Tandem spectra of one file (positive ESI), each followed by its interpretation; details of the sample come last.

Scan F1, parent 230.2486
90.0917 2 <C4H12NO+>
184.2046 2 <C12H26N+>
186.2223 13 <C12H28N+>
230.2482 100 <C14H32NO+ (precursor)>
Result: Ion formula C14H32NO+; adduct and structure open. Eluted at 333 s.

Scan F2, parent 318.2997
118.0859 10 <C5H12NO2+>
256.2535 5
270.2784 100 <C17H36NO+>
271.2812 19
274.2733 6 <C16H36NO2+>
300.2879 14 <C18H38NO2+>
318.3000 75 <C18H40NO3+ (precursor)>
Result: Ion formula C18H40NO3+; adduct and structure open. Eluted at 428 s.
Ranked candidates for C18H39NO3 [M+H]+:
N,N-bis(2-hydroxyethyl)tetradecan-1-amine oxide, CCCCCCCCCCCCCC[N+]([O-])(CCO)CCO: 0.27
something else: 0.73

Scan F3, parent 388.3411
95.0854 7 <C7H11+>
269.2467 100 <C17H33O2+>
270.2505 13
388.3401 12 <C22H46NO4+ (precursor)>
Result: Ion formula C22H46NO4+; adduct and structure open. Eluted at 459 s.

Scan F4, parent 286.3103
268.2979 39 <C18H38N+>
269.3025 5
284.3275 5
286.3094 100 <C18H40NO+ (precursor)>
Result: C18H40NO+; most likely C18H39NO as [M+H]+. No structure assigned. Eluted at 494 s.
Ranked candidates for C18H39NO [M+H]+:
1-(pentadecylamino)propan-2-ol, CCCCCCCCCCCCCCCNCC(C)O: 0.26
something else: 0.74

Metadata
Organism listed for the study: Homo sapiens
Acquired on: maXis
Health: no asthma
Material: child mattress dust
Title: Mattress Dust
MassIVE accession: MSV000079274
